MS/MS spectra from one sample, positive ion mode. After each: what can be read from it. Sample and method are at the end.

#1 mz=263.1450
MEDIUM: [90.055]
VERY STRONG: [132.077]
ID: The ion is C8H19N6O4+. Retention time: 442 s. Energy setting: 35.
Peak formulas, by exact mass: 132.077 C4H10N3O2+ | 90.055 C3H8NO2+

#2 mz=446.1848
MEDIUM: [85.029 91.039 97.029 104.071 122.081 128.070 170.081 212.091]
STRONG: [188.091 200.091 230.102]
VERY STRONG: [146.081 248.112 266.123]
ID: C16H32NO13+; most likely C16H31NO13 as [M+H]+. No structure assigned. Class: Organooxygen compounds. Retention time: 455 s. Energy setting: 35.
Peak formulas, by exact mass: 266.123 C10H20NO7+ | 248.112 C10H18NO6+ | 230.102 C10H16NO5+ | 212.091 C10H14NO4+ | 200.091 C9H14NO4+ | 188.091 C8H14NO4+ | 170.081 C8H12NO3+ | 146.081 C6H12NO3+ | 128.070 C6H10NO2+ | 122.081 C4H12NO3+ | 104.071 C4H10NO2+ | 97.029 C5H5O2+ | 91.039 C3H7O3+ | 85.029 C4H5O2+

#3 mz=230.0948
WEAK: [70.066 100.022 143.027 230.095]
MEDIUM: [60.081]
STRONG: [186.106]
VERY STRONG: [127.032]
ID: C9H15N3O2S, seen as [M+H]+. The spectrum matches Ergothioneine, C[N+](C)(C)C(Cc1c[nH]c(=S)[nH]1)C(=O)[O-] (MSI level 2). Retention time: 443 s. Energy setting: 35.
Peak formulas, by exact mass: 230.095 C9H16N3O2S+ (precursor) | 186.106 C8H16N3S+ (loss of CO2) | 143.027 C5H7N2OS+ (loss of C4H9NO) | 127.032 C5H7N2S+ | 100.022 C4H6NS+ | 60.081 C3H10N+ protonated trimethylamine

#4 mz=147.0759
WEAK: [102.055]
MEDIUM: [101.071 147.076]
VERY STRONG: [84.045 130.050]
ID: [M+H]+, C5H10N2O3, N=C(O)CCC(N)C(=O)O, Glutamine [level 2]. Belongs to Organic acids and derivatives / Carboxylic acids and derivatives. Retention time: 458 s. Energy setting: 35.
Peak formulas, by exact mass: 147.076 C5H11N2O3+ (precursor) | 130.050 C5H8NO3+ (loss of NH3) | 102.055 C4H8NO2+ (loss of CH3NO) | 101.071 C4H9N2O+ (loss of CH2O2) | 84.045 C4H6NO+ (loss of CH5NO2)

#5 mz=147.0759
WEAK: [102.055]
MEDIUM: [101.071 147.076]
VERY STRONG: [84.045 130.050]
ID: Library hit: Glutamine; C5H10N2O3; [M+H]+; N=C(O)CCC(N)C(=O)O. (Organic acids and derivatives > Carboxylic acids and derivatives). Retention time: 434 s. Energy setting: 35.
Peak formulas, by exact mass: 147.076 C5H11N2O3+ (precursor) | 130.050 C5H8NO3+ (loss of NH3) | 102.055 C4H8NO2+ (loss of CH3NO) | 101.071 C4H9N2O+ (loss of CH2O2) | 84.045 C4H6NO+ (loss of CH5NO2)

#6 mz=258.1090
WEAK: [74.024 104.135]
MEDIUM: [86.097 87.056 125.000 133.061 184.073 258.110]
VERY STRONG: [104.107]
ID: Neutral formula C8H20NO6P ([M+H]+); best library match Glycero-3-phosphocholine, SMILES C[N+](C)(C)CCOP(=O)([O-])OCC(O)CO. Retention time: 446 s. Energy setting: 35.
Peak formulas, by exact mass: 258.110 C8H21NO6P+ (precursor) | 184.073 C5H15NO4P+ (loss of C3H6O2) | 125.000 C2H6O4P+ | 104.107 C5H14NO+ | 86.097 C5H12N+

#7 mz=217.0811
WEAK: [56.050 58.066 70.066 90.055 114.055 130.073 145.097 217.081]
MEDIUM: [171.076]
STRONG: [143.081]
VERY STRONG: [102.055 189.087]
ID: C8H13N2O5+; most likely C8H12N2O5 as [M+H]+. No structure assigned. Class: Carboxylic acids and derivatives. Retention time: 461 s. Energy setting: 35.
Ranked candidates: 2-[4-(carboxymethyl)-3-oxopiperazin-1-yl]acetic acid, O=C(O)CN1CCN(CC(=O)O)C(=O)C1 as [M+H]+ 22% | Ethylenediaminetriacetic acid, O=C(O)CNCCN(CC(=O)O)CC(=O)O as [M+H-H2O]+ 11% | not listed 67%
Peak formulas, by exact mass: 217.081 C8H13N2O5+ (precursor) | 189.087 C7H13N2O4+ (loss of CO) | 171.076 C7H11N2O3+ (loss of CH2O2) | 145.097 C6H13N2O2+ (loss of C2O3) | 143.081 C6H11N2O2+ (loss of C2H2O3) | 102.055 C4H8NO2+ | 58.066 C3H8N+

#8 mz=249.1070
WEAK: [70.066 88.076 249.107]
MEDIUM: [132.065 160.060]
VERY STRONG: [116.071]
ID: C9H17N2O6+; most likely C9H16N2O6 as [M+H]+. No structure assigned. Class: Carboxylic acids and derivatives. Retention time: 455 s. Energy setting: 35.
Ranked candidates for C9H16N2O6 [M+H]+: 2-[2-[bis(carboxymethyl)amino]ethyl-methylamino]acetic acid, CN(CCN(CC(=O)O)CC(=O)O)CC(=O)O 49% | CC(NCCN(CC(=O)O)CC(=O)O)C(=O)O (in silico) 6% | not listed 45%
Peak formulas, by exact mass: 249.107 C9H17N2O6+ (precursor) | 160.060 C6H10NO4+ (loss of C3H7NO2) | 132.065 C5H10NO3+ | 116.071 C5H10NO2+

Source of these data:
Organism: Mus musculus
Mass spectrometer: Thermo Q Exactive Orbitrap
Preparation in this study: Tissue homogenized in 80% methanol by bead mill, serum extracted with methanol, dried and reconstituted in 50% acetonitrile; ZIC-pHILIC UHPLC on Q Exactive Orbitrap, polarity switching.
Sample metadata: health: normal pregnancy (euglycemic); time: embryonic day 18; material: maternal serum; genotype: wild type dam; treatment: 13C-glucose infusion of dam for 3 hours
Project: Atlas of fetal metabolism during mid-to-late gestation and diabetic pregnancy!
